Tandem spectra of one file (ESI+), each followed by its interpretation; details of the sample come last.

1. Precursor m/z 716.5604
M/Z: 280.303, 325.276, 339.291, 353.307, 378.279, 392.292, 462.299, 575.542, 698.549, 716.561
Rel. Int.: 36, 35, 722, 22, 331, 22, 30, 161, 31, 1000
Ion C40H79NO7P+, likely [M+H]+ of C40H78NO7P; structure open. (p = 1.00). It comes off at 7.4 min.
Peak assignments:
716.561 C40H79NO7P+ (precursor)
698.549 C40H77NO6P+
575.542 C38H71O3+
462.299 C23H45NO6P+
339.291 C21H39O3+
325.276 C20H37O3+

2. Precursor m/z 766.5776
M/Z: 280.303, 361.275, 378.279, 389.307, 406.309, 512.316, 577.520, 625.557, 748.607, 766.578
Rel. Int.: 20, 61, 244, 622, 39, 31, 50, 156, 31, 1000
Composition C44H81NO7P+; not identified further. (p = 0.99). It comes off at 7.4 min.
Peak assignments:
766.578 C44H81NO7P+ (precursor)
625.557 C42H73O3+
577.520 C37H69O4+
512.316 C27H47NO6P+
406.309 C21H45NO4P+
389.307 C25H41O3+
361.275 C23H37O3+

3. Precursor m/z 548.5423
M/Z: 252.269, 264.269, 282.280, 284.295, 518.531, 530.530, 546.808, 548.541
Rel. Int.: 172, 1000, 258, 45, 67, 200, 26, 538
Composition C36H70NO2+; not identified further. (p = 1.00). It comes off at 7.4 min.
Peak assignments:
548.541 C36H70NO2+ (precursor)
530.530 C36H68NO+
518.531 C35H68NO+
284.295 C18H38NO+
282.280 C18H36NO+
264.269 C18H34N+
252.269 C17H34N+

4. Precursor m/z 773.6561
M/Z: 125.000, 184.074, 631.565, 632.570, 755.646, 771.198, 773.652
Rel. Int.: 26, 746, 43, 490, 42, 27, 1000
sphingomyelin; SM 39:1;O2; C44H89N2O6P; [M+H]+. It comes off at 7.4 min.
Peak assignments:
773.652 C44H90N2O6P+ (precursor)
755.646 C44H88N2O5P+
184.074 C5H15NO4P+

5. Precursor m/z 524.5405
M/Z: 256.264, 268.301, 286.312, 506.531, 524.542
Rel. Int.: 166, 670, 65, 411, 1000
Ion C34H70NO2+, likely [M+H]+ of C34H69NO2; structure open. (p = 0.99). It comes off at 7.4 min.
Possible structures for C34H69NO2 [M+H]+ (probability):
N-[(2S,3R)-3-hydroxyoctadecan-2-yl]hexadecanamide, CCCCCCCCCCCCCCCC(=O)NC(C)C(O)CCCCCCCCCCCCCCC: 0.30
other: 0.70
Peak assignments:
524.542 C34H70NO2+ (precursor)
506.531 C34H68NO+
286.312 C18H40NO+
268.301 C18H38N+
256.264 C16H34NO+

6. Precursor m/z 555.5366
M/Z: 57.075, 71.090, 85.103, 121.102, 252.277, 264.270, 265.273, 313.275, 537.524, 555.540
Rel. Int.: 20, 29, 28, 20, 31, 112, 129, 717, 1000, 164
Composition C35H71O4+; not identified further. (p = 1.00). It comes off at 7.4 min.
Peak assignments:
555.540 C35H71O4+ (precursor)
537.524 C35H69O3+
313.275 C19H37O3+

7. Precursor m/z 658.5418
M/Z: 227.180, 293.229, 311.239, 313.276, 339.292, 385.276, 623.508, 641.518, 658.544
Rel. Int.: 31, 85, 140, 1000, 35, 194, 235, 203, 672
diacylglycerol; DG 16:0_22:6; C41H68O5; [M+NH4]+. It comes off at 7.5 min.
Peak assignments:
658.544 C41H72NO5+ (precursor)
641.518 C41H69O5+
623.508 C41H67O4+
385.276 C25H37O3+
313.276 C19H37O3+
311.239 C22H31O+
293.229 C22H29+

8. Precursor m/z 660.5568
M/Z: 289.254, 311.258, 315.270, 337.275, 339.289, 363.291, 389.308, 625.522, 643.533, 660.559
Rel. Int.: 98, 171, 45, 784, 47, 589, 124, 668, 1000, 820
DG 18:2_20:3, C41H70O5, [M+NH4]+; diacylglycerol by its class-specific fragments. It comes off at 7.5 min.
Peak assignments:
660.559 C41H74NO5+ (precursor)
643.533 C41H71O5+
625.522 C41H69O4+
389.308 C25H41O3+
363.291 C23H39O3+
339.289 C21H39O3+
337.275 C21H37O3+
315.270 C22H35O+
311.258 C19H35O3+
289.254 C20H33O+

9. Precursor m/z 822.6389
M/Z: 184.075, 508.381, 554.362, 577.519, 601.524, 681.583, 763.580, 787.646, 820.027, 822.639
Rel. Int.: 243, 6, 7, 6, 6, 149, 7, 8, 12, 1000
Level 3: PC O-40:5 | C48H88NO7P | [M+H]+. It comes off at 7.5 min.
Peak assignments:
822.639 C48H89NO7P+ (precursor)
184.075 C5H15NO4P+

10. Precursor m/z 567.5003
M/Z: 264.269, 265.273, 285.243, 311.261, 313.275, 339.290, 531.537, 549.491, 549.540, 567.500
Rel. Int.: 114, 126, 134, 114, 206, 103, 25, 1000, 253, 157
Ion C35H67O5+, likely [M+H]+ of C35H66O5; structure open. (p = 0.99). It comes off at 7.5 min.
Peak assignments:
567.500 C35H67O5+ (precursor)
549.491 C35H65O4+
339.290 C21H39O3+
313.275 C19H37O3+
311.261 C19H35O3+
285.243 C17H33O3+

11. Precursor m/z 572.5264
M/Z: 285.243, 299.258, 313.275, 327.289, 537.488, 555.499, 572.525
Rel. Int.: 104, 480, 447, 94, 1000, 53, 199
Level 3: DG 15:0_16:0 | C34H66O5 | [M+NH4]+. It comes off at 7.5 min.
Peak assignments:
572.525 C34H70NO5+ (precursor)
555.499 C34H67O5+
537.488 C34H65O4+
327.289 C20H39O3+
313.275 C19H37O3+
299.258 C18H35O3+
285.243 C17H33O3+

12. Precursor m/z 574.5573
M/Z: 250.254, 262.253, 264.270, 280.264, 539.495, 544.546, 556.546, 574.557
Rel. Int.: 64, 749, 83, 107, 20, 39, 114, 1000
Composition C38H72NO2+; not identified further. (p = 1.00). It comes off at 7.5 min.
Peak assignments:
574.557 C38H72NO2+ (precursor)
556.546 C38H70NO+
544.546 C37H70NO+
280.264 C18H34NO+
264.270 C18H34N+
262.253 C18H32N+
250.254 C17H32N+

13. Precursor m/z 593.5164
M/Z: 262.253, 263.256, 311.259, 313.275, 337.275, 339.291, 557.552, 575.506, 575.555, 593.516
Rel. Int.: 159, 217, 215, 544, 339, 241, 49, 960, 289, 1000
Ion C37H69O5+, likely [M+H]+ of C37H68O5; structure open. (p = 0.95). It comes off at 7.5 min.
Peak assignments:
593.516 C37H69O5+ (precursor)
575.506 C37H67O4+
339.291 C21H39O3+
337.275 C21H37O3+
313.275 C19H37O3+
311.259 C19H35O3+

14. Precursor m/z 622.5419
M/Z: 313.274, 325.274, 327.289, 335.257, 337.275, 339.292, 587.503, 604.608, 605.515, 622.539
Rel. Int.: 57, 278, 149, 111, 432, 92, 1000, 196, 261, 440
Fragments are those of a diacylglycerol. Mass fits DG 35:3, C38H68O5, as [M+NH4]+. It comes off at 7.5 min.
Peak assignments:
622.539 C38H72NO5+ (precursor)
605.515 C38H69O5+
587.503 C38H67O4+
339.292 C21H39O3+
337.275 C21H37O3+
335.257 C21H35O3+
327.289 C20H39O3+
325.274 C20H37O3+
313.274 C19H37O3+

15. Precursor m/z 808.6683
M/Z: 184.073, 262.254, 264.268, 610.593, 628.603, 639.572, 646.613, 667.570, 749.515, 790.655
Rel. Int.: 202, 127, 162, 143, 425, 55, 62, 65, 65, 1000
Ion C48H90NO8+, likely [M+H]+ of C48H89NO8; structure open. (p = 0.95). It comes off at 7.5 min.
Peak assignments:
790.655 C48H88NO7+
646.613 C42H80NO3+
628.603 C42H78NO2+
610.593 C42H76NO+
264.268 C18H34N+
262.254 C18H32N+
184.073 C9H12O4+•

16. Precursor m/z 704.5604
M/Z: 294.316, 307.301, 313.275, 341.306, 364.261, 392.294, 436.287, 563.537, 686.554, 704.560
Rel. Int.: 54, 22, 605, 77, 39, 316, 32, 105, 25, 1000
[M+H]+ of C39H78NO7P. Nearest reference: PE O-34:1; the fit is partial. It comes off at 7.6 min.
Peak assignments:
704.560 C39H79NO7P+ (precursor)
392.294 C20H43NO4P+
364.261 C18H39NO4P+
341.306 C21H41O3+
313.275 C19H37O3+
294.316 C20H40N+

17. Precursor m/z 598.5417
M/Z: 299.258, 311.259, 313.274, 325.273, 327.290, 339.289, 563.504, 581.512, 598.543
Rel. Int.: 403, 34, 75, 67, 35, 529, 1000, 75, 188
diacylglycerol; DG 15:0_18:1; C36H68O5; [M+NH4]+. It comes off at 7.6 min.
Peak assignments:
598.543 C36H72NO5+ (precursor)
563.504 C36H67O4+
339.289 C21H39O3+
313.274 C19H37O3+
299.258 C18H35O3+

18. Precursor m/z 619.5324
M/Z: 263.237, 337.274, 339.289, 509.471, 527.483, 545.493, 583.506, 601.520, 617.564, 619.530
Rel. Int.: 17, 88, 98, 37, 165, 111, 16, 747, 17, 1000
Composition C39H71O5+; not identified further. Likely class: Glycerolipids. (p = 1.00). It comes off at 7.7 min.
Peak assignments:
619.530 C39H71O5+ (precursor)
601.520 C39H69O4+
545.493 C36H65O3+
527.483 C36H63O2+
509.471 C36H61O+
339.289 C21H39O3+
337.274 C21H37O3+

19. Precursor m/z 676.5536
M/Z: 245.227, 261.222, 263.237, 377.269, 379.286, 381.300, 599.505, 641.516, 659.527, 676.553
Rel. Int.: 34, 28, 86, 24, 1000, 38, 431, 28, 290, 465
Ion formula probably C41H74NO6+. It comes off at 7.7 min.
Peak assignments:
676.553 C41H74NO6+ (precursor)
659.527 C41H71O6+
599.505 C39H67O4+
379.286 C23H39O4+
263.237 C18H31O+

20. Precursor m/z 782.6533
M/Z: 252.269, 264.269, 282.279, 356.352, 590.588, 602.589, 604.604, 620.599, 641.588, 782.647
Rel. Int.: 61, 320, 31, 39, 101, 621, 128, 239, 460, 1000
hexosylceramide; HexCer 18:1;O2/22:1; C46H87NO8; [M+H]+. It comes off at 7.7 min.
Peak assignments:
782.647 C46H88NO8+ (precursor)
641.588 C43H77O3+
620.599 C40H78NO3+
604.604 C40H78NO2+
602.589 C40H76NO2+
590.588 C39H76NO2+
356.352 C22H46NO2+
282.279 C18H36NO+
264.269 C18H34N+
252.269 C17H34N+

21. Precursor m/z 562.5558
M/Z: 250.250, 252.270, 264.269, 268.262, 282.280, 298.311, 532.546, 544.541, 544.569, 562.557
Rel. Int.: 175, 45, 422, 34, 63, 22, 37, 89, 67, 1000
ceramide; Cer 18:1;O2/19:0; C37H73NO3; [M+H-H2O]+. It comes off at 7.7 min.
Peak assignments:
562.557 C37H72NO2+ (precursor)
532.546 C36H70NO+
298.311 C19H40NO+
282.280 C18H36NO+
264.269 C18H34N+
252.270 C17H34N+

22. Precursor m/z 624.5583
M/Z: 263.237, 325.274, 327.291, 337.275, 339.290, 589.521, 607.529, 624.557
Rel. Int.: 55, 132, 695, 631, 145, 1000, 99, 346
Lipid: DG 17:0_18:2 (C38H70O5, [M+NH4]+). Chain lengths come from the fragments; sn-positions and double-bond positions are open. It comes off at 7.7 min.
Peak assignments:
624.557 C38H74NO5+ (precursor)
607.529 C38H71O5+
589.521 C38H69O4+
339.290 C21H39O3+
337.275 C21H37O3+
327.291 C20H39O3+
325.274 C20H37O3+
263.237 C18H31O+

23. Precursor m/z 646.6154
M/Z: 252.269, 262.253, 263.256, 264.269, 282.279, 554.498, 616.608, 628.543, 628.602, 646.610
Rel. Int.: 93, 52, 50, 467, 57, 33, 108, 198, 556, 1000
[M+H]+ of Cer 18:1;O2/24:2, C42H79NO3 (rule-based lipid annotation). It comes off at 7.7 min.
Peak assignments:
646.610 C42H80NO3+ (precursor)
628.602 C42H78NO2+
282.279 C18H36NO+
264.269 C18H34N+
262.253 C18H32N+
252.269 C17H34N+

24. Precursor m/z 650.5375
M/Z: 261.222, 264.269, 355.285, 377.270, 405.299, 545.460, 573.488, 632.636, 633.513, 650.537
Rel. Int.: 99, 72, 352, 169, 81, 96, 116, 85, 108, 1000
Composition C39H72NO6+; not identified further. (p = 0.97). It comes off at 7.8 min.
Peak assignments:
650.537 C39H72NO6+ (precursor)
633.513 C39H69O6+
573.488 C37H65O4+
545.460 C35H61O4+
377.270 C23H37O4+
355.285 C21H39O4+
264.269 C18H34N+
261.222 C18H29O+

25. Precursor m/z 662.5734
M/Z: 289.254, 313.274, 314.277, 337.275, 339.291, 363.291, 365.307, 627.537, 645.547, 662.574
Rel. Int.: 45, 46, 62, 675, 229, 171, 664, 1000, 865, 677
Fragments are those of a diacylglycerol. Mass fits DG 38:4, C41H72O5, as [M+NH4]+. Only the total of carbons and double bonds is known. It comes off at 7.8 min.
Peak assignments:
662.574 C41H76NO5+ (precursor)
645.547 C41H73O5+
627.537 C41H71O4+
365.307 C23H41O3+
363.291 C23H39O3+
339.291 C21H39O3+
337.275 C21H37O3+
313.274 C19H37O3+
289.254 C20H33O+

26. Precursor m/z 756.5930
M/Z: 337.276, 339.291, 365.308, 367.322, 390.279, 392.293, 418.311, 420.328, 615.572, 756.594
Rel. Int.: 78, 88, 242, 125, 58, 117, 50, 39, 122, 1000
[M+H]+ of PE O-38:3, C43H82NO7P. (p = 0.97). It comes off at 7.8 min.
Peak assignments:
756.594 C43H83NO7P+ (precursor)
615.572 C41H75O3+
418.311 C22H45NO4P+
392.293 C20H43NO4P+
367.322 C23H43O3+
365.308 C23H41O3+
339.291 C21H39O3+
337.276 C21H37O3+

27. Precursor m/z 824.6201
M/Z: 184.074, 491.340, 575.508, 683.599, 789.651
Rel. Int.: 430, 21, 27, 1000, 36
Composition C47H87NO8P+; not identified further. (p = 1.00). It comes off at 7.8 min.
Peak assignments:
683.599 C45H79O4+
184.074 C5H15NO4P+

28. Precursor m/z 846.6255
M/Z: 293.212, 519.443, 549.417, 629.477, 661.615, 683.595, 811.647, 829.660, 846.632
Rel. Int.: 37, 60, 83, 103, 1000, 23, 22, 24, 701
Fragments are those of a phosphatidylserine. Mass fits PS 40:1, C46H88NO10P, as [M+H]+. Only the total of carbons and double bonds is known. It comes off at 7.8 min.
Peak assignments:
846.632 C46H89NO10P+ (precursor)
661.615 C43H81O4+
629.477 C32H70O9P+
549.417 C33H57O6+
519.443 C33H59O4+

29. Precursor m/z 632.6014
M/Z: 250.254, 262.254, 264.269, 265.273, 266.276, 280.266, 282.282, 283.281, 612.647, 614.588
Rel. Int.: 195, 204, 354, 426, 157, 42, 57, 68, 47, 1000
Cer 41:3;O2, C41H77NO3, [M+H]+; ceramide by its class-specific fragments. It comes off at 7.9 min.
Peak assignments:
614.588 C41H76NO2+
282.282 C18H36NO+
280.266 C18H34NO+
264.269 C18H34N+
262.254 C18H32N+
250.254 C17H32N+

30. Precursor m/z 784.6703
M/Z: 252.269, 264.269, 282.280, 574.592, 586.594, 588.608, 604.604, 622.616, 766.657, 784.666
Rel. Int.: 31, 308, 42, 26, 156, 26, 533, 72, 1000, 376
[M+H]+ of HexCer 18:1;O2/22:0, C46H89NO8 (rule-based lipid annotation). Double-bond positions are not determined. It comes off at 7.9 min.
Peak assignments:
784.666 C46H90NO8+ (precursor)
766.657 C46H88NO7+
622.616 C40H80NO3+
604.604 C40H78NO2+
586.594 C40H76NO+
282.280 C18H36NO+
264.269 C18H34N+

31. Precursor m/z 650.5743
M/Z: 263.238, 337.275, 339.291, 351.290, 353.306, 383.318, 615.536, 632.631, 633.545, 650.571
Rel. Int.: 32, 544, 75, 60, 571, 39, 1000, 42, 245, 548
Level 3: DG 18:2_19:1 | C40H72O5 | [M+NH4]+. It comes off at 7.9 min.
Peak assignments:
650.571 C40H76NO5+ (precursor)
633.545 C40H73O5+
615.536 C40H71O4+
353.306 C22H41O3+
351.290 C22H39O3+
339.291 C21H39O3+
337.275 C21H37O3+

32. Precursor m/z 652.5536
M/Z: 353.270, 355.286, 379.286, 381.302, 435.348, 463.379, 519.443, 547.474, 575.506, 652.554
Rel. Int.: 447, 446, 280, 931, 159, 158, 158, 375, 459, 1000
Lipid: TG 36:2 (C39H70O6, [M+NH4]+). It comes off at 8.0 min.
Peak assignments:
652.554 C39H74NO6+ (precursor)
575.506 C37H67O4+
547.474 C35H63O4+
519.443 C33H59O4+
463.379 C29H51O4+
435.348 C27H47O4+
381.302 C23H41O4+
379.286 C23H39O4+
355.286 C21H39O4+
353.270 C21H37O4+

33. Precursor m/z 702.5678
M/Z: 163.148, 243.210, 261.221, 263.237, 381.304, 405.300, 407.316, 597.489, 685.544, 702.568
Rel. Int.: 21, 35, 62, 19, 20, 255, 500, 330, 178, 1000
Ion C43H76NO6+, likely [M+NH4]+ of C43H72O6; structure open. (p = 0.97). It comes off at 8.0 min.
Peak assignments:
702.568 C43H76NO6+ (precursor)
685.544 C43H73O6+
597.489 C39H65O4+
407.316 C25H43O4+
405.300 C25H41O4+
261.221 C18H29O+
163.148 C12H19+

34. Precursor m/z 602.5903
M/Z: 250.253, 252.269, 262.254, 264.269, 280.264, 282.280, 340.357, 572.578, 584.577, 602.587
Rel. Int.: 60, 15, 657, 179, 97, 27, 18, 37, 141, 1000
Composition C40H76NO2+; not identified further. Likely class: Fatty Acyls. (p = 1.00). It comes off at 8.0 min.
Peak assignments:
602.587 C40H76NO2+ (precursor)
584.577 C40H74NO+
572.578 C39H74NO+
282.280 C18H36NO+
280.264 C18H34NO+
264.269 C18H34N+
262.254 C18H32N+
250.253 C17H32N+

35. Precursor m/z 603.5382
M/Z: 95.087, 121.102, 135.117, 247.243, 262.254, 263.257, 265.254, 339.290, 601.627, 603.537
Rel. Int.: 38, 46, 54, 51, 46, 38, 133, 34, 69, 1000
Composition C39H71O4+; not identified further. Likely class: Glycerolipids. (p = 0.92). It comes off at 8.0 min.
Peak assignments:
603.537 C39H71O4+ (precursor)
339.290 C21H39O3+
265.254 C18H33O+
247.243 C18H31+
135.117 C10H15+
121.102 C9H13+

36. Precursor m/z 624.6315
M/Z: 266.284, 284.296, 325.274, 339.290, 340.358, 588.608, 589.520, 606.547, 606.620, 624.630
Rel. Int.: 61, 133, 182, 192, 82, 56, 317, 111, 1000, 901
Ion C40H82NO3+, likely [M+H]+ of C40H81NO3; structure open. Likely class: Sphingolipids. (p = 0.99). It comes off at 8.0 min.
Peak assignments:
624.630 C40H82NO3+ (precursor)
606.620 C40H80NO2+
588.608 C40H78NO+
340.358 C22H46NO+
339.290 C21H39O3+
325.274 C20H37O3+
284.296 C18H38NO+
266.284 C18H36N+

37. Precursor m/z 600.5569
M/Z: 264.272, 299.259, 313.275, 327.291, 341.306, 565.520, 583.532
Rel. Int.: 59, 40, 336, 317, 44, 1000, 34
Head-group and chain ions give diacylglycerol: DG 16:0_17:0, C36H70O5, [M+NH4]+. It comes off at 8.1 min.
Peak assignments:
565.520 C36H69O4+
341.306 C21H41O3+
327.291 C20H39O3+
313.275 C19H37O3+
299.259 C18H35O3+

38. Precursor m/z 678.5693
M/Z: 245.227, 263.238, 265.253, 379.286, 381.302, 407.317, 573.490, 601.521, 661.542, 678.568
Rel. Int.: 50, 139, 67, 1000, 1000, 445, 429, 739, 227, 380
[M+NH4]+ of TG 38:3, C41H72O6 (rule-based lipid annotation). It comes off at 8.1 min.
Peak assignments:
678.568 C41H76NO6+ (precursor)
661.542 C41H73O6+
601.521 C39H69O4+
573.490 C37H65O4+
407.317 C25H43O4+
381.302 C23H41O4+
379.286 C23H39O4+
265.253 C18H33O+
263.238 C18H31O+
245.227 C18H29+

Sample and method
Source: Rattus norvegicus
Study design: Plasma from obese breast cancer survivors in a clinical weight loss study (low carbohydrate or low fat diet) was profiled by LC-MS, alongside rat plasma and mammary fat pad tissue from a parallel weight loss model.
Material: mammary gland fat pad
Method: QTOF positive mode
Data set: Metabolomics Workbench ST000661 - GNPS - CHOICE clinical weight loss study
